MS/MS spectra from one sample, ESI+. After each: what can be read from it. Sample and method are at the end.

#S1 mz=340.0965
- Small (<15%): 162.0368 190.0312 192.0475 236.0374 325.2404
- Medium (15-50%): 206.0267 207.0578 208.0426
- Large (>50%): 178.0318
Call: Tentative composition C14H18N3O5S+. Elutes at 3.0 min.
Fragment ions: 162.0368 C9H8NS+ | 178.0318 C9H8NOS+ | 190.0312 C10H8NOS+ | 192.0475 C10H10NOS+ | 206.0267 C10H8NO2S+ | 207.0578 C10H11N2OS+ | 208.0426 C10H10NO2S+ | 236.0374 C11H10NO3S+

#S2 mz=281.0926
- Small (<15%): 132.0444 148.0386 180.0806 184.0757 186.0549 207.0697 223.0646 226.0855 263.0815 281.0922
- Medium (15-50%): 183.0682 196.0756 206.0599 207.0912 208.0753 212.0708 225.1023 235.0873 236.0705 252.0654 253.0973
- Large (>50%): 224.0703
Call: Tentative composition C16H13N2O3+. Elutes at 3.0 min.
Fragment ions: 132.0444 C8H6NO+ | 148.0386 C8H6NO2+ | 180.0806 C13H10N+ | 183.0682 C12H9NO+• | 184.0757 C12H10NO+ (C4H3NO2 lost) | 186.0549 C11H8NO2+ (C5H5NO lost) | 196.0756 C13H10NO+ (C3H3NO2 lost) | 206.0599 C14H8NO+ (C2H5NO2 lost) | 207.0912 C14H11N2+ (C2H2O3 lost) | 208.0753 C14H10NO+ (C2H3NO2 lost) | 212.0708 C13H10NO2+ (C3H3NO lost) | 224.0703 C14H10NO2+ (C2H3NO lost) | 225.1023 C14H13N2O+ (C2O2 lost) | 226.0855 C14H12NO2+ (C2HNO lost) | 236.0705 C15H10NO2+ (CH3NO lost) | 252.0654 C15H10NO3+ (CH3N lost) | 253.0973 C15H13N2O2+ (CO lost) | 263.0815 C16H11N2O2+ (H2O lost) | 281.0922 C16H13N2O3+ (precursor)

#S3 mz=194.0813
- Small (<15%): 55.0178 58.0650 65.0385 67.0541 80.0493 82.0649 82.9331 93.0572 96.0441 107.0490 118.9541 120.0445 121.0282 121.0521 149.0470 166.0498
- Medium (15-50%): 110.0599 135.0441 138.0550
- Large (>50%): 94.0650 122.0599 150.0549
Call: Composition C10H12NO3+; not identified further. Elutes at 3.0 min.
Fragment ions: 58.0650 C3H8N+ | 65.0385 C5H5+ | 67.0541 C5H7+ | 80.0493 C5H6N+ | 82.0649 C5H8N+ | 94.0650 C6H8N+ | 107.0490 C7H7O+ (C3H5NO2 lost) | 110.0599 C6H8NO+ (C4H4O2 lost) | 120.0445 C7H6NO+ (C3H6O2 lost) | 122.0599 C7H8NO+ (C3H4O2 lost) | 135.0441 C8H7O2+ (C2H5NO lost) | 138.0550 C7H8NO2+ (C3H4O lost) | 150.0549 C8H8NO2+ (C2H4O lost) | 166.0498 C8H8NO3+ (C2H4 lost)

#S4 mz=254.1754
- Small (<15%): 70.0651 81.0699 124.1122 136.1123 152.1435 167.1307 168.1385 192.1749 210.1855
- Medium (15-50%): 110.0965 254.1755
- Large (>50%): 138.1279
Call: Composition C14H24NO3+; not identified further. Elutes at 3.1 min.
Fragment ions: 70.0651 C4H8N+ | 110.0965 C7H12N+ | 138.1279 C9H16N+ | 152.1435 C10H18N+ | 192.1749 C13H22N+ (CH2O3 lost) | 210.1855 C13H24NO+ (CO2 lost) | 254.1755 C14H24NO3+ (precursor)

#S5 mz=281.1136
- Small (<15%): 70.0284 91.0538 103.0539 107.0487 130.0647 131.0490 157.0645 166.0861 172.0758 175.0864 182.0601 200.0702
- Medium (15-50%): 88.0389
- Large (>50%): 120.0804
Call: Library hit: Asp-Phe; C13H16N2O5; [M+H]+; NC(CC(=O)O)C(O)=NC(Cc1ccccc1)C(=O)O. Compound class: Organic acids and derivatives > Carboxylic acids and derivatives. Elutes at 3.1 min.
Fragment ions: 70.0284 C3H4NO+ | 88.0389 C3H6NO2+ | 91.0538 C7H7+ benzyl/tropylium | 103.0539 C8H7+ | 107.0487 C7H7O+ | 120.0804 C8H10N+ phenylalanine immonium | 130.0647 C9H8N+ | 131.0490 C9H7O+ | 157.0645 C11H9O+ | 166.0861 C9H12NO2+ | 172.0758 C11H10NO+ | 175.0864 C10H11N2O+ | 182.0601 C12H8NO+ (CH9NO4 lost) | 200.0702 C12H10NO2+ (CH7NO3 lost)

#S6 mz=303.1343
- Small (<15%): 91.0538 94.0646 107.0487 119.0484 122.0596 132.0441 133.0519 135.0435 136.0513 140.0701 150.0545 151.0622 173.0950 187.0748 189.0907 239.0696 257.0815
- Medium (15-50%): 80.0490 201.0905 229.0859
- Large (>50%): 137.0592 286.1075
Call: Composition C16H19N2O4+; not identified further. Elutes at 3.1 min.
Fragment ions: 80.0490 C5H6N+ | 91.0538 C7H7+ | 94.0646 C6H8N+ | 107.0487 C7H7O+ | 122.0596 C7H8NO+ | 132.0441 C8H6NO+ | 135.0435 C8H7O2+ | 137.0592 C8H9O2+ | 140.0701 C7H10NO2+ | 150.0545 C8H8NO2+ | 201.0905 C13H13O2+ | 229.0859 C14H13O3+ (C2H6N2O lost) | 286.1075 C16H16NO4+ (NH3 lost)

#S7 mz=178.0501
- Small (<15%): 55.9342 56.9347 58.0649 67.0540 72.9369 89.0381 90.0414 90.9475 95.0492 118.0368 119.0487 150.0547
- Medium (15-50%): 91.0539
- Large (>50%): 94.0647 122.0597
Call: Composition C9H8NO3+; not identified further. Elutes at 3.1 min.
Fragment ions: 91.0539 C7H7+ (C2HNO3 lost) | 94.0647 C6H8N+ (C3O3 lost) | 119.0487 C8H7O+ (CHNO2 lost) | 122.0597 C7H8NO+ (C2O2 lost) | 150.0547 C8H8NO2+ (CO lost)

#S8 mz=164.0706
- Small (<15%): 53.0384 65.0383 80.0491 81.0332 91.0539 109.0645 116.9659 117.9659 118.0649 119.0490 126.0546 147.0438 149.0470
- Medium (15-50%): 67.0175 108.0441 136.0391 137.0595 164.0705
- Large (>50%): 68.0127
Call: Composition C9H10NO2+; not identified further. Elutes at 3.1 min.
Fragment ions: 53.0384 C4H5+ | 67.0175 C4H3O+ (C5H7NO lost) | 68.0127 C3H2NO+ (C6H8O lost) | 80.0491 C5H6N+ (C4H4O2 lost) | 91.0539 C7H7+ (C2H3NO2 lost) | 108.0441 C6H6NO+ (C3H4O lost) | 119.0490 C8H7O+ (CH3NO lost) | 126.0546 C6H8NO2+ (C3H2 lost) | 136.0391 C7H6NO2+ (C2H4 lost) | 137.0595 C8H9O2+ (HCN lost) | 149.0470 C8H7NO2+• | 164.0705 C9H10NO2+ (precursor)

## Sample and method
Source: Piper fimbriulatum
Preparation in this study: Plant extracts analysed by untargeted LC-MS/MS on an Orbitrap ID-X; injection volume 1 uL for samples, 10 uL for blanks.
Method: Orbitrap ID-X, LC-MS/MS
Project: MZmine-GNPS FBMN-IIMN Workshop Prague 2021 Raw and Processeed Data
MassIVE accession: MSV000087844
